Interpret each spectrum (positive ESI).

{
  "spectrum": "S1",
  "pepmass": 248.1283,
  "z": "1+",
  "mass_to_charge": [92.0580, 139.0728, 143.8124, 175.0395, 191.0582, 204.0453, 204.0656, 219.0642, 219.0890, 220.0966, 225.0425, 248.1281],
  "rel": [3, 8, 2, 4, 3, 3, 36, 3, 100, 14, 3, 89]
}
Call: Ion C14H18NO3+, likely [M+H]+ of C14H17NO3; structure open. Confidence 0.90. It comes off at 2.4 min.
Structure candidates for C14H17NO3 [M+H]+, most likely first: 7-(diethylamino)-4-(hydroxymethyl)chromen-2-one, CCN(CC)c1ccc2c(CO)cc(=O)oc2c1: 0.12; CCN(CC)c1ccc2c(C)cc(=O)oc2c1O (in silico): 0.06; not listed: 0.82
Assigned peaks: 204.0656: C11H10NO3+ loss of C3H8; 219.0890: C12H13NO3+•; 220.0966: C12H14NO3+ loss of C2H4; 248.1281: C14H18NO3+ precursor

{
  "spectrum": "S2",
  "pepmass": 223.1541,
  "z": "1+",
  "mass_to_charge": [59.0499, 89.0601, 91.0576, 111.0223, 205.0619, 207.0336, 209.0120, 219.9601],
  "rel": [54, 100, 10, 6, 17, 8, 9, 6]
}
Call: Ion C10H23O5+, likely [M+H]+ of C10H22O5; structure open. Confidence 0.98. It comes off at 2.4 min.
Structure candidates for C10H22O5 [M+H]+, most likely first: Tetraglyme, COCCOCCOCCOCCOC: 0.10; not listed: 0.90
Assigned peaks: 59.0499: C3H7O+ loss of C7H16O4; 89.0601: C4H9O2+ loss of C6H14O3

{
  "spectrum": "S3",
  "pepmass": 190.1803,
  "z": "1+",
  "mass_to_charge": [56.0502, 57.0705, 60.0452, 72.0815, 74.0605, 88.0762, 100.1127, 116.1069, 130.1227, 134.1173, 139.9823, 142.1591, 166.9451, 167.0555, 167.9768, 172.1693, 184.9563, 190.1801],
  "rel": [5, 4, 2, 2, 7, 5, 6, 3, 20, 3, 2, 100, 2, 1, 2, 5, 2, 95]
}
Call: Ion C10H24NO2+, likely [M+H]+ of C10H23NO2; structure open. Class: Organonitrogen compounds. Confidence 0.77. It comes off at 2.4 min.
Structure candidates for C10H23NO2 [M+H]+, most likely first: N-butyl-N-(2-hydroxyethyl)butan-1-amine oxide, CCCC[N+]([O-])(CCO)CCCC (in silico): 0.08; 2-(dibutylamino)ethane-1,1-diol, CCCCN(CCCC)CC(O)O: 0.04; not listed: 0.88
Assigned peaks: 56.0502: C3H6N+ loss of C7H18O2; 74.0605: C3H8NO+ loss of C7H16O; 88.0762: C4H10NO+ loss of C6H14O; 100.1127: C6H14N+ loss of C4H10O2; 130.1227: C7H16NO+ loss of C3H8O; 142.1591: C9H20N+ loss of CH4O2; 172.1693: C10H22NO+ loss of H2O; 190.1801: C10H24NO2+ precursor

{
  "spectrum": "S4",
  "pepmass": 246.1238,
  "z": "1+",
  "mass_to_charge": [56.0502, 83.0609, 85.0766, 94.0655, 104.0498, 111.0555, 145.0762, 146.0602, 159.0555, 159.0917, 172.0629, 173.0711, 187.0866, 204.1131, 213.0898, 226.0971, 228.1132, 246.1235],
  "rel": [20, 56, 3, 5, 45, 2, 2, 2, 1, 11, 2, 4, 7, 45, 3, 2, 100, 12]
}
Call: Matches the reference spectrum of 4-Acetamidoantipyrine. Formula C13H15N3O2, ion [M+H]+, structure CC(=O)Nc1c(C)n(C)n(-c2ccccc2)c1=O. Class: Organoheterocyclic compounds > Azoles. It comes off at 2.5 min.
Assigned peaks: 56.0502: C3H6N+ loss of C10H10N2O2; 83.0609: C4H7N2+ loss of C9H9NO2; 85.0766: C4H9N2+ loss of C9H7NO2; 94.0655: C6H8N+ loss of C7H8N2O2; 104.0498: C7H6N+ loss of C6H10N2O2; 111.0555: C5H7N2O+ loss of C8H9NO; 145.0762: C9H9N2+ loss of C4H7NO2; 146.0602: C9H8NO+ loss of C4H8N2O; 159.0555: C9H7N2O+ loss of C4H9NO; 159.0917: C10H11N2+ loss of C3H5NO2; 173.0711: C10H9N2O+ loss of C3H7NO; 187.0866: C11H11N2O+ from *c1c(C)n(C)n(-c2ccccc2)c1=O; 204.1131: C11H14N3O+ loss of C2H2O; 228.1132: C13H14N3O+ loss of H2O; 246.1235: C13H16N3O2+ precursor

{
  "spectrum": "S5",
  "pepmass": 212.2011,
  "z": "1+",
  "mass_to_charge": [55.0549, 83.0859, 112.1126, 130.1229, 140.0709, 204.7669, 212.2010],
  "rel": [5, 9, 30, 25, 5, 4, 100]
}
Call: Ion C13H26NO+, likely [M+H]+ of C13H25NO; structure open. Confidence 0.95. It comes off at 2.4 min.
Structure candidates for C13H25NO [M+H]+, most likely first: N-cyclohexyl-N-methylcyclohexanamine oxide, C[N+]([O-])(C1CCCCC1)C1CCCCC1 (in silico): 0.09; 2-[cyclohexyl(methyl)amino]cyclohexan-1-ol, CN(C1CCCCC1)C1CCCCC1O: 0.07; not listed: 0.84
Assigned peaks: 55.0549: C4H7+ loss of C9H19NO; 83.0859: C6H11+ loss of C7H15NO; 112.1126: C7H14N+ loss of C6H12O; 130.1229: C7H16NO+ loss of C6H10; 212.2010: C13H26NO+ precursor

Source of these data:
Source given for the study: environmental samples
MS platform: Q Exactive HF
Preparation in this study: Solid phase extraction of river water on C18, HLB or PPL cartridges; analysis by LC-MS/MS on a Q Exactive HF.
Study design: Comparison of three solid phase extraction sorbents (C18, HLB, PPL) for extracting dissolved organic matter from river water for non-targeted LC-MS/MS. Two water types (RH2O and aH2O) were extracted with each sorbent, alongside blanks and a QC mix.
Sample metadata: extract: C18 solid phase extraction; material: river water dissolved organic matter
Project: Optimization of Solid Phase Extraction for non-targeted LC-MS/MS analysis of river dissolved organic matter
